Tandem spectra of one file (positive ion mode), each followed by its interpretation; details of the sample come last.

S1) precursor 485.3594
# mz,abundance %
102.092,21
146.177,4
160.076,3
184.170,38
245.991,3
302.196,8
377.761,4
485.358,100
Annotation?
Likely formula C26H48N2O6 ([M+H]+, ion C26H49N2O6+). Estimated probability 0.96. It comes off at 120 s.
Structure candidates for C26H48N2O6 [M+H]+, most likely first: 0.49 CC1(C)CC(OC(=O)CCC(=O)OC2CC(C)(C)N(CCO)C(C)(C)C2)CC(C)(C)N1CCO | 0.05 CCON1C(C)(C)CC(OC(=O)CCC(=O)OC2CC(C)(C)N(OCC)C(C)(C)C2)CC1(C)C | 0.46 none of these
Fragment ions: 485.358: precursor | 302.196: C15H28NO5+ | 184.170: C11H22NO+ | 160.076: C10H10NO+ | 102.092: C5H12NO+

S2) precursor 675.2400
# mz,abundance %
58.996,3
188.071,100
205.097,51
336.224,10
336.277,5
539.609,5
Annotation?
No confident match or formula. It comes off at 206 s.

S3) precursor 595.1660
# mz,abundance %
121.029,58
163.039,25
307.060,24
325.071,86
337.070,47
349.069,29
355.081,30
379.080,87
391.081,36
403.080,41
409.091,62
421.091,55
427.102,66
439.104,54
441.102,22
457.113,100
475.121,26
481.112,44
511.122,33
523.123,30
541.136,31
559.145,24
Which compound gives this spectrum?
Composition C27H31O15+; not identified further. Estimated probability 1.00. It comes off at 213 s.
Fragment ions: 559.145: C27H27O13+ | 523.123: C27H23O11+ | 511.122: C26H23O11+ | 481.112: C25H21O10+ | 457.113: C23H21O10+ | 441.102: C19H21O12+ | 427.102: C22H19O9+ | 355.081: C19H15O7+ | 325.071: C18H13O6+ | 307.060: C18H11O5+ | 163.039: C9H7O3+ | 121.029: C7H5O2+

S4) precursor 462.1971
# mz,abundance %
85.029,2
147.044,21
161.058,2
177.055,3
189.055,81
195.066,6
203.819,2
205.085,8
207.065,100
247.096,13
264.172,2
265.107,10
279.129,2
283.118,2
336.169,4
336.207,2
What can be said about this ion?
Likely formula C20H28O11 ([M+NH4]+, ion C20H32NO11+). Likely class: Organooxygen compounds. Estimated probability 0.99. It comes off at 224 s.
Structure candidates for C20H28O11 [M+NH4]+, most likely first: 0.19 CC(C)(O)C1Oc2ccc(CCC(=O)O)c(OC3OC(CO)C(O)C(O)C3O)c2C1O | 0.81 none of these
Fragment ions: 265.107: C14H17O5+ | 247.096: C14H15O4+ | 207.065: C11H11O4+ | 205.085: C12H13O3+ | 195.066: C10H11O4+ | 189.055: C11H9O3+ | 147.044: C9H7O2+

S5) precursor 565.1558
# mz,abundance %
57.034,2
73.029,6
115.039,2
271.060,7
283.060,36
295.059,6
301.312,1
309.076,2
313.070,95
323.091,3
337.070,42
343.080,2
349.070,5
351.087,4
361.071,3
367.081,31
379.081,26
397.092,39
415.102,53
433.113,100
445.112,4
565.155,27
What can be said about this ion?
Likely formula C26H28O14 ([M+H]+, ion C26H29O14+). Estimated probability 0.99. It comes off at 235 s.
Structure candidates for C26H28O14 [M+H]+, most likely first: 0.34 O=c1cc(-c2ccc(O)cc2)oc2c(C3OC(CO)C(O)C(O)C3OC3OCC(O)C(O)C3O)c(O)cc(O)c12 | 0.13 Isovitexin 2''-O-arabinoside, O=c1cc(-c2ccc(O)cc2)oc2cc(O)c(C3OC(CO)C(O)C(O)C3OC3OCC(O)C(O)C3O)c(O)c12 | 0.53 none of these
Fragment ions: 565.155: precursor | 433.113: C21H21O10+ | 415.102: C21H19O9+ | 397.092: C21H17O8+ | 367.081: C20H15O7+ | 351.087: C20H15O6+ | 337.070: C19H13O6+ | 313.070: C17H13O6+ | 295.059: C17H11O5+ | 283.060: C16H11O5+ | 271.060: C15H11O5+ | 73.029: C3H5O2+

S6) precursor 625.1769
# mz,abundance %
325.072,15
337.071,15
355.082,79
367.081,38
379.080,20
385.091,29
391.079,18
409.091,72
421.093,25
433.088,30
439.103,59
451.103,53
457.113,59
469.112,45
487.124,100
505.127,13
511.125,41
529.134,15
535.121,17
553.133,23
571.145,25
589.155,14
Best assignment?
Composition C28H33O16+; not identified further. Estimated probability 1.00. It comes off at 239 s.
Fragment ions: 589.155: C28H29O14+ | 571.145: C28H27O13+ | 553.133: C28H25O12+ | 529.134: C26H25O12+ | 511.125: C26H23O11+ | 487.124: C24H23O11+ | 457.113: C23H21O10+ | 385.091: C20H17O8+ | 367.081: C20H15O7+ | 355.082: C19H15O7+ | 337.071: C19H13O6+

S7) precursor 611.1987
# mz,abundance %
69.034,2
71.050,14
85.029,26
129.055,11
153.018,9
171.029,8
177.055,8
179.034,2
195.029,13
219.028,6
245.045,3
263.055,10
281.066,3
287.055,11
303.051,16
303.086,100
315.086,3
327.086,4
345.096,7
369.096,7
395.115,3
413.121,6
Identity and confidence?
Neohesperidin, COc1ccc(C2CC(=O)c3c(O)cc(OC4OC(CO)C(O)C(O)C4OC4OC(C)C(O)C(O)C4O)cc3O2)cc1O or a close isomer (C28H34O15, [M+H]+). Likely class: Flavonoids. Estimated probability 0.99. It comes off at 255 s.
Structure candidates for C28H34O15 [M+H]+, most likely first: 0.30 Hesperidin, COc1ccc(C2CC(=O)c3c(O)cc(OC4OC(COC5OC(C)C(O)C(O)C5O)C(O)C(O)C4O)cc3O2)cc1O | 0.18 Neohesperidin, COc1ccc(C2CC(=O)c3c(O)cc(OC4OC(CO)C(O)C(O)C4OC4OC(C)C(O)C(O)C4O)cc3O2)cc1O | 0.04 Clematin, COc1cc(C2CC(=O)c3c(O)cc(OC4OC(COC5OC(C)C(O)C(O)C5O)C(O)C(O)C4O)cc3O2)ccc1O | 0.48 none of these
Fragment ions: 369.096: C20H17O7+ | 345.096: C18H17O7+ | 327.086: C18H15O6+ | 303.086: C16H15O6+ | 303.051: C15H11O7+ | 287.055: C15H11O6+ | 263.055: C13H11O6+ | 219.028: C11H7O5+ | 195.029: C9H7O5+ | 177.055: C10H9O3+ | 171.029: C7H7O5+ | 153.018: C7H5O4+ | 129.055: C6H9O3+ | 85.029: C4H5O2+ | 71.050: C4H7O+

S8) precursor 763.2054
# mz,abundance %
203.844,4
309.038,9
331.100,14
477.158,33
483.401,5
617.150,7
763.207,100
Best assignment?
Clitorin, CC1OC(OCC2OC(Oc3c(-c4ccc(O)cc4)oc4cc(O)cc(O)c4c3=O)C(OC3OC(C)C(O)C(O)C3O)C(O)C2O)C(O)C(O)C1O or a close isomer (C33H40O19, [M+Na]+). Likely class: Flavonoids. Estimated probability 0.95. It comes off at 257 s.
Structure candidates for C33H40O19 [M+Na]+, most likely first: 0.21 Clitorin, CC1OC(OCC2OC(Oc3c(-c4ccc(O)cc4)oc4cc(O)cc(O)c4c3=O)C(OC3OC(C)C(O)C(O)C3O)C(O)C2O)C(O)C(O)C1O | 0.09 CC1OC(OCC2OC(Oc3c(-c4ccc(O)cc4)oc4cc(O)cc(O)c4c3=O)C(O)C(OC3OC(C)C(O)C(O)C3O)C2O)C(O)C(O)C1O | 0.70 none of these
Fragment ions: 763.207: precursor | 477.158: C18H30NaO13+ | 331.100: C12H20NaO9+ | 309.038: C15H10NaO6+

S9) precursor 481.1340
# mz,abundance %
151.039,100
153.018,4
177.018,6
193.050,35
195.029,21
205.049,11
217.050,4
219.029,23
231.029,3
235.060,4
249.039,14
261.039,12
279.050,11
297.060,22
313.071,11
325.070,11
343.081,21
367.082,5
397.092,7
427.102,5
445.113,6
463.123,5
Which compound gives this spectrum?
Likely formula C22H24O12 ([M+H]+, ion C22H25O12+). Estimated probability 0.99. It comes off at 258 s.
Fragment ions: 463.123: C22H23O11+ | 445.113: C22H21O10+ | 427.102: C22H19O9+ | 397.092: C21H17O8+ | 367.082: C20H15O7+ | 343.081: C18H15O7+ | 313.071: C17H13O6+ | 297.060: C13H13O8+ | 279.050: C13H11O7+ | 261.039: C13H9O6+ | 249.039: C12H9O6+ | 235.060: C12H11O5+ | 219.029: C11H7O5+ | 205.049: C11H9O4+ | 195.029: C9H7O5+ | 193.050: C10H9O4+ | 177.018: C9H5O4+ | 153.018: C7H5O4+ | 151.039: C8H7O3+

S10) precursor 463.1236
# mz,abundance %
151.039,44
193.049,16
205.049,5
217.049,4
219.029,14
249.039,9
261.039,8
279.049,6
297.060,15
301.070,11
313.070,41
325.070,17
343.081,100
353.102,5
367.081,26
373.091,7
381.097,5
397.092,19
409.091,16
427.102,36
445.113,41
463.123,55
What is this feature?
Composition C22H23O11+; not identified further. Likely class: Flavonoids. Estimated probability 1.00. It comes off at 259 s.
Fragment ions: 463.123: precursor | 445.113: C22H21O10+ | 427.102: C22H19O9+ | 409.091: C22H17O8+ | 397.092: C21H17O8+ | 381.097: C21H17O7+ | 373.091: C19H17O8+ | 367.081: C20H15O7+ | 353.102: C20H17O6+ | 343.081: C18H15O7+ | 325.070: C18H13O6+ | 313.070: C17H13O6+ | 301.070: C16H13O6+ | 297.060: C13H13O8+ | 261.039: C13H9O6+ | 249.039: C12H9O6+ | 219.029: C11H7O5+ | 205.049: C11H9O4+ | 193.049: C10H9O4+ | 151.039: C8H7O3+

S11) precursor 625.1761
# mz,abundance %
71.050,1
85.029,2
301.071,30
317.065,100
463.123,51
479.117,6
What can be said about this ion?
Composition C28H33O16+; not identified further. Estimated probability 1.00. It comes off at 259 s.
Fragment ions: 463.123: C22H23O11+ | 317.065: C16H13O7+ | 301.071: C16H13O6+

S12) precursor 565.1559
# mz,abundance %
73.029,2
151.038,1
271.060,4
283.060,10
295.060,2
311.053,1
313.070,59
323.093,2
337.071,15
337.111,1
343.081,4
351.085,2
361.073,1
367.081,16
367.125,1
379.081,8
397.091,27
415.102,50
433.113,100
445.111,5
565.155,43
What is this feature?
Likely formula C26H28O14 ([M+H]+, ion C26H29O14+). Estimated probability 1.00. It comes off at 262 s.
Structure candidates for C26H28O14 [M+H]+, most likely first: 0.34 O=c1cc(-c2ccc(O)cc2)oc2c(C3OC(CO)C(O)C(O)C3OC3OCC(O)C(O)C3O)c(O)cc(O)c12 | 0.13 Isovitexin 2''-O-arabinoside, O=c1cc(-c2ccc(O)cc2)oc2cc(O)c(C3OC(CO)C(O)C(O)C3OC3OCC(O)C(O)C3O)c(O)c12 | 0.53 none of these
Fragment ions: 565.155: precursor | 433.113: C21H21O10+ | 415.102: C21H19O9+ | 397.091: C21H17O8+ | 367.081: C20H15O7+ | 337.071: C19H13O6+ | 313.070: C17H13O6+ | 283.060: C16H11O5+

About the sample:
Species: Citrus hystrix
Acquired on: Orbitrap Fusion
Sample: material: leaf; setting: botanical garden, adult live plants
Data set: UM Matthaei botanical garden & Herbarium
Tags: Plant peptides
